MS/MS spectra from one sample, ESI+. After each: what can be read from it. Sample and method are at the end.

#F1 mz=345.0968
# tall (>30%)
345.0969 [precursor] 164.0469 [C9H8O3+•] 330.0734 [C17H14O7+•]
# medium (10-30%)
167.0341 [C8H7O4+] 149.0234 [C8H5O3+] 315.0499 [C16H11O7+] 313.0705 [C17H13O6+]
# short (<10%)
299.0918 [C17H15O5+] 245.0442 [C13H9O5+] 81.0706 [C6H9+] 327.1229 137.0598 [C8H9O2+] 91.0548 [C7H7+] 95.0860 [C7H11+] 287.0543 184.0369 [C8H8O5+•] 254.0585 [C15H10O4+•] 313.1069 285.0760 [C16H13O5+] 69.0706 [C5H9+] 298.0473 109.1014
Result: Ion formula C18H17O7+; adduct and structure open. CE 27.5.

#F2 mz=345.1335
# tall (>30%)
299.0914 [C17H15O5+] 313.1062 345.1338 [precursor] 327.1224 [C19H19O5+] 299.1278 [C18H19O4+] 239.0704 [C15H11O3+]
# medium (10-30%)
286.0841 [C16H14O5+•] 284.0682 [C16H12O5+•] 285.1122 [C17H17O4+] 255.0654 [C15H11O4+] 181.0496 [C9H9O4+] 211.0755 [C14H11O2+] 239.1064 [C16H15O2+] 226.0623 [C14H10O3+•] 165.0700 [C13H9+] 223.0754 [C15H11O2+] 207.0805 [C15H11O+] 107.0495 [C7H7O+] 224.0830 [C15H12O2+•] 210.0674 [C14H10O2+•] 267.0992 269.0812 [C16H13O4+]
Result: Ion C19H21O6+, likely [M+H]+ of C19H20O6; structure open. CE 27.5.
Ranked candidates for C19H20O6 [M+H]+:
COc1cc(-c2oc3c(O)cc(CCCO)c(C)c3c2O)ccc1O: 0.08
COc1cc(-c2cc3cc(CCCO)cc(OC)c3o2)cc(O)c1O (in silico): 0.05
none of these: 0.87

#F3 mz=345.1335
# tall (>30%)
299.0910 [C17H15O5+] 345.1332 [precursor] 313.1068 [C18H17O5+] 327.1228 [C19H19O5+] 299.1274 [C18H19O4+] 239.0701 [C15H11O3+]
# medium (10-30%)
204.0654 286.0832 [C16H14O5+•] 211.0755 [C14H11O2+] 285.1116 [C17H17O4+] 181.0493 [C9H9O4+] 239.1059 [C16H15O2+] 267.1007 269.0810 [C16H13O4+] 255.0650 [C15H11O4+] 226.0629 [C14H10O3+•] 165.0697 [C13H9+] 172.0395 210.0681 [C14H10O2+•] 140.0708 207.0806 [C15H11O+]
# short (<10%)
145.0647 [C10H9O+]
Result: Ion C19H21O6+, likely [M+H]+ of C19H20O6; structure open. Class: 2-arylbenzofuran flavonoids. CE 27.5.
Ranked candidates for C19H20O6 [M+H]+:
COc1cc(-c2oc3c(O)cc(CCCO)c(C)c3c2O)ccc1O: 0.08
COc1cc(-c2cc3cc(CCCO)cc(OC)c3o2)cc(O)c1O (in silico): 0.05
none of these: 0.87

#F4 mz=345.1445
# tall (>30%)
204.0656 [C11H10NO3+] 172.0394 [C10H6NO2+] 140.0706 [C7H10NO2+]
# medium (10-30%)
122.0603 [C7H8NO+] 144.0444 [C9H6NO+] 206.0813 [C11H12NO3+] 94.0657 [C6H8N+]
# short (<10%)
146.0600 [C9H8NO+] 162.0551 [C9H8NO2+] 116.0498 [C8H6N+] 69.0707 [C5H9+] 174.0553 345.1448 [precursor] 331.1283 110.0604 190.0501 67.0550 95.0499 205.0692 69.9497 313.1172 89.0393
Result: Formula C18H20N2O5 ([M+H]+), rings plus double bonds: 10. No structure assigned. CE 27.5.

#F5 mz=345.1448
# tall (>30%)
282.1124 [C17H16NO3+] 328.1180 [C18H18NO5+] 299.1391 [C17H19N2O3+] 236.1071 [C16H14NO+] 240.1022 [C15H14NO2+] 219.0805 [C16H11O+] 191.0856 [C15H11+] 238.1226 [C16H16NO+] 167.0856 [C13H11+] 265.0861 [C17H13O3+] 195.0806 [C14H11O+] 253.1336 [C16H17N2O+] 300.1223 345.1448 [precursor] 254.1174 [C16H16NO2+]
# medium (10-30%)
223.0756 [C15H11O2+] 184.0606 [C8H10NO4+] 166.0502 [C8H8NO3+] 221.0965 [C16H13O+] 177.0701 [C14H9+] 178.0779 [C14H10+•] 212.1069 [C14H14NO+]
Result: Ion C18H21N2O5+, likely [M+H]+ of C18H20N2O5; structure open. Class: Carboxylic acids and derivatives. CE 27.5.
Ranked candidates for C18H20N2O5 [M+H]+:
NC(Cc1cccc(-c2cc(CC(N)C(=O)O)ccc2O)c1)C(=O)O (in silico): 0.09
NC(Cc1ccccc1-c1cc(O)ccc1CC(N)C(=O)O)C(=O)O: 0.04
NC(Cc1ccc(-c2cc(CC(N)C(=O)O)ccc2O)cc1)C(=O)O (in silico): 0.03
none of these: 0.84

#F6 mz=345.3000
# tall (>30%)
81.0706 [C6H9+] 95.0861 [C7H11+] 69.0707 [C5H9+] 93.0705 [C7H9+] 67.0551 [C5H7+] 109.1017 [C8H13+] 149.1327 [C11H17+] 107.0860 [C8H11+] 123.1170 [C9H15+]
# medium (10-30%)
204.0657 55.0551 [C4H7+] 111.0810 [C7H11O+] 137.1326 [C10H17+] 85.0655 [C5H9O+] 79.0550 [C6H7+] 137.0599 121.1018 [C9H13+] 313.1069 91.0547 [C7H7+] 83.0862 [C6H11+] 135.1170 [C10H15+] 172.0402
Result: Ion formula C20H41O4+; adduct and structure open. CE 27.5.

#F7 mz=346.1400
# tall (>30%)
109.0764 [C6H9N2+] 346.1395 [precursor] 145.0284 [C9H5O2+] 177.0547 [C10H9O3+] 126.1028 [C6H12N3+]
# medium (10-30%)
170.0924 [C7H12N3O2+] 96.0688 153.0657 [C7H9N2O2+] 302.1506 [C16H20N3O3+] 117.0336 [C8H5O+]
# short (<10%)
68.0502 [C4H6N+] 97.0765 [C5H9N2+] 137.0596 [C8H9O2+] 163.0393 [C9H7O3+] 108.0685 139.0387 [C7H7O3+] 72.0815 [C4H10N+] 178.0499 [C9H8NO3+] 85.0290 [C4H5O2+] 95.0609 [C5H7N2+] 151.0390 [C8H7O3+] 124.0869 [C6H10N3+]
Result: Ion C17H20N3O5+, likely [M+H]+ of C17H19N3O5; structure open. CE 27.5.
Ranked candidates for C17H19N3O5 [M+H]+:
COc1cc(C=CC(=O)NC(Cc2cncn2C)C(=O)O)ccc1O (in silico): 0.19
none of these: 0.81

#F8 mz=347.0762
# tall (>30%)
347.0760 [precursor]
# medium (10-30%)
186.0160 [C7H6O6+•] 164.0469 [C9H8O3+•] 332.0525 [C16H12O8+•]
# short (<10%)
286.0471 [C15H10O6+•] 314.0419 [C16H10O7+•] 168.0054 [C7H4O5+•] 149.0234 [C8H5O3+] 147.0441 [C9H7O2+] 169.0132 [C7H5O5+] 329.0649 [C17H13O7+] 301.0706 [C16H13O6+] 183.0288 [C8H7O5+] 258.0526 [C14H10O5+•] 315.0494 [C16H11O7+] 287.0546 [C15H11O6+] 185.0081 [C7H5O6+] 68.9979 [C3HO2+] 112.0159 [C5H4O3+•] 244.0369 [C13H8O5+•] 317.0294 [C15H9O8+] 127.0026 [C5H3O4+]
Result: Ion C17H15O8+, likely [M+H]+ of C17H14O8; structure open. CE 27.5.

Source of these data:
Source given for the study: Wisteria sinensis
Instrument: Q Exactive
Dataset: Reference metabolome of Wisteria sinensis, several tissues, redundant spectra removed
